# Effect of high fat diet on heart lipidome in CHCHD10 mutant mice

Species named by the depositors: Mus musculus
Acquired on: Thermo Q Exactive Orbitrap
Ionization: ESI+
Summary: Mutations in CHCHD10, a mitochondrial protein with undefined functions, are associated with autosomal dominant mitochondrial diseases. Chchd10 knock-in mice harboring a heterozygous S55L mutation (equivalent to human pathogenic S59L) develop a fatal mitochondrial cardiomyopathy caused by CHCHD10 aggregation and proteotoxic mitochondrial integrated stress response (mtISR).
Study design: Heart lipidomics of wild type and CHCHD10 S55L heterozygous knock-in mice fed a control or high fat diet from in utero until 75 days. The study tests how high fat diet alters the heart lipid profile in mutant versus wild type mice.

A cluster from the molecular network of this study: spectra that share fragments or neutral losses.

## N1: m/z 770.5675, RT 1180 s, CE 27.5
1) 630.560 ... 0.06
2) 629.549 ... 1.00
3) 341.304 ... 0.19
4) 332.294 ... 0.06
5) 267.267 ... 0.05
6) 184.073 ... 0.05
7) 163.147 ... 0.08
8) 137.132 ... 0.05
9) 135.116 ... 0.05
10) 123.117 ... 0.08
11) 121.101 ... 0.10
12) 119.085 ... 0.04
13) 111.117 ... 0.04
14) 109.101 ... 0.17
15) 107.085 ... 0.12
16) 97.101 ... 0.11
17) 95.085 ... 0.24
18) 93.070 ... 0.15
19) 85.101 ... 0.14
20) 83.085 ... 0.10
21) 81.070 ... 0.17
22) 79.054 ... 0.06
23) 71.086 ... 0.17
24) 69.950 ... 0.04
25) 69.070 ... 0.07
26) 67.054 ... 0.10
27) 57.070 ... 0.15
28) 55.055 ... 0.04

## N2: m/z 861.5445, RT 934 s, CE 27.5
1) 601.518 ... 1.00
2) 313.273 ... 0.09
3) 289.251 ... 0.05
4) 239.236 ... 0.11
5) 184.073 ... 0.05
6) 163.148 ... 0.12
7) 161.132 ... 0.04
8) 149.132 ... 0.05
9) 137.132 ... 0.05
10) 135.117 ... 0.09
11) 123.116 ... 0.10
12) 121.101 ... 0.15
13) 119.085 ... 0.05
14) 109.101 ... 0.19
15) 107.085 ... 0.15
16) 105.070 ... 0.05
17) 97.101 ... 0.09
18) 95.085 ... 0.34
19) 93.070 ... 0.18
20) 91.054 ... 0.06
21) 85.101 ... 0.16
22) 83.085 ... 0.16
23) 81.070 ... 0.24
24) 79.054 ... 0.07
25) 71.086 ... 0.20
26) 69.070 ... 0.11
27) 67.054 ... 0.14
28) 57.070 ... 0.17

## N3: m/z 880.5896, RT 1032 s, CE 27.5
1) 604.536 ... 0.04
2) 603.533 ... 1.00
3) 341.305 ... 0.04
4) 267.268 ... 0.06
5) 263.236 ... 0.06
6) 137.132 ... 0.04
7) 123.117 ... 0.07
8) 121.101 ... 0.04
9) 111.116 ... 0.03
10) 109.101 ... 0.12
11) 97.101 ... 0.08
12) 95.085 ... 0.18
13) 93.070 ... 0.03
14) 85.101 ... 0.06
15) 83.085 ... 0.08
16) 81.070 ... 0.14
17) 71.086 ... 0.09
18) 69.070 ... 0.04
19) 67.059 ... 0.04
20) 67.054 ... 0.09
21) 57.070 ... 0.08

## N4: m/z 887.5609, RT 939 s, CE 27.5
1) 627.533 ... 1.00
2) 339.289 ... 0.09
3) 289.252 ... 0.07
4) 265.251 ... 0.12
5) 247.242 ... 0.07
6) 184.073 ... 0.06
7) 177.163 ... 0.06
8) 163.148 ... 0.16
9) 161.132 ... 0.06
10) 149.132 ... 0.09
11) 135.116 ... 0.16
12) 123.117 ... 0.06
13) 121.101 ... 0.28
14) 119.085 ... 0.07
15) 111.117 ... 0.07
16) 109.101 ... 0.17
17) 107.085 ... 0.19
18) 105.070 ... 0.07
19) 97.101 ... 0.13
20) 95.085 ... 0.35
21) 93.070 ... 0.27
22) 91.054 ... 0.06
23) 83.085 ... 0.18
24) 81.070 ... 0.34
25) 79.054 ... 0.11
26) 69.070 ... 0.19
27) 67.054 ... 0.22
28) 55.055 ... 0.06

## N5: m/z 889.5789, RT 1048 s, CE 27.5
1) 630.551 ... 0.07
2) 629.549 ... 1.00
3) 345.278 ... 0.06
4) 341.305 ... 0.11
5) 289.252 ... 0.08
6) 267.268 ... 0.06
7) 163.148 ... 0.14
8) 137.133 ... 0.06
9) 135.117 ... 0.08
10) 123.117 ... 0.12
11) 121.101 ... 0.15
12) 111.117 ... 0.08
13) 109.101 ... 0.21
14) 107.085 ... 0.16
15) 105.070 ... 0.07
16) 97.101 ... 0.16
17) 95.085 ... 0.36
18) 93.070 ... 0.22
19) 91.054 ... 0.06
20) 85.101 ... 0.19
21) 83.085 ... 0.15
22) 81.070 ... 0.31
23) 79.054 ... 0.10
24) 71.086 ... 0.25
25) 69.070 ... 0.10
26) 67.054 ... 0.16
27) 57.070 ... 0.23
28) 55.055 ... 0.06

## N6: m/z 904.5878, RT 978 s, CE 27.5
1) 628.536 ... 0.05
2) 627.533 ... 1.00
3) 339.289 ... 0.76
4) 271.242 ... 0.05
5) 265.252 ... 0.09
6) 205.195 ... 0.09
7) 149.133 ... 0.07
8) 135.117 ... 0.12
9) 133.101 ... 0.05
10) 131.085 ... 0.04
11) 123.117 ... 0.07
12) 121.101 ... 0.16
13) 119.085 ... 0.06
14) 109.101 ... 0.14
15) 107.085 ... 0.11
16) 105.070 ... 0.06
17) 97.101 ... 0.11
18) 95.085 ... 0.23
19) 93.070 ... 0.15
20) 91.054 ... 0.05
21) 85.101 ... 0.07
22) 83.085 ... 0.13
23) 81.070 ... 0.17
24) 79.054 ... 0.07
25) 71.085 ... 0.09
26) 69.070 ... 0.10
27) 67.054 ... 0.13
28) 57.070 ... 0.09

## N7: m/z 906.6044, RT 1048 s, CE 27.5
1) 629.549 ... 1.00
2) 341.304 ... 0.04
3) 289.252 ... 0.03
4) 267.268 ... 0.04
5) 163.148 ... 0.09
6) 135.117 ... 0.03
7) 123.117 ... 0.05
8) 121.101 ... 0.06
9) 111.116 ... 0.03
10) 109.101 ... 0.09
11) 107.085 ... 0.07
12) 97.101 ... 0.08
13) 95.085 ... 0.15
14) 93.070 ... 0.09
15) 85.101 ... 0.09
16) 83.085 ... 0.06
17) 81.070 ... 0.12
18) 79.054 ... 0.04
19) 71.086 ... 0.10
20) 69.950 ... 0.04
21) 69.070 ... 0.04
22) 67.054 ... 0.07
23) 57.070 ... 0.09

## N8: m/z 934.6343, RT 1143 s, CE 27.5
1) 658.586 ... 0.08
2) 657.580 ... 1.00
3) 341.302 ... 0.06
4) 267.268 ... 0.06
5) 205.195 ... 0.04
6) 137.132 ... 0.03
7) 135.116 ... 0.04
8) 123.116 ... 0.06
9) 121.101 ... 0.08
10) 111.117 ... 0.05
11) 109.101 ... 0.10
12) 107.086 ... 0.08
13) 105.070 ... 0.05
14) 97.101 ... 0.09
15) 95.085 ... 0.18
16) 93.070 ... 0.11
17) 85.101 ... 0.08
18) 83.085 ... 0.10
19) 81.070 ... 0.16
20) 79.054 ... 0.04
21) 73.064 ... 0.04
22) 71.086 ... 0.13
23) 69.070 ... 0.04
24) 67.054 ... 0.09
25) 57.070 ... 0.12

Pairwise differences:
N7 = N5 +H3N (17.026)
N7 = N1 +C4H8O5 (136.037)
N7 = N3 +C2H2 (26.015)
N8 = N7 +C2H4 (28.030)
N7 = N6 +H2 (2.017)
N5 = N2 +C2H4 (28.034)
N5 = N4 +H2 (2.018)

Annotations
N7: Fragments are those of a phosphatidylinositol. Mass fits PI 38:3, C47H85O13P, as [M+NH4]+.
N5: C47H86O13P+; most likely C47H85O13P as [M+H]+. No structure assigned. Likely class: Glycerophospholipids.
N1: Main product ions: 629.549 C41H73O4+, 341.304 C21H41O3+, 95.085 C7H11+. Ion formula C43H81NO8P+; adduct and structure open. Likely class: Glycerophospholipids.
N3: Main product ions: 603.533 C39H71O4+, 95.085 C7H11+, 81.070 C6H9+. Fragments are those of a phosphatidylinositol. Mass fits PI 36:2, C45H83O13P, as [M+NH4]+.
N8: Lipid: PI 40:3 (C49H89O13P, [M+NH4]+).
N6: Peaks explained: 627.533 C41H71O4+, 339.289 C21H39O3+, 95.085 C7H11+. PI 38:4, C47H83O13P, [M+NH4]+; phosphatidylinositol by its class-specific fragments.
N2: C45H82O13P+; most likely C45H81O13P as [M+H]+. No structure assigned. Likely class: Glycerophospholipids.
N4: C47H84O13P+; most likely C47H83O13P as [M+H]+. No structure assigned. Likely class: Glycerophospholipids.
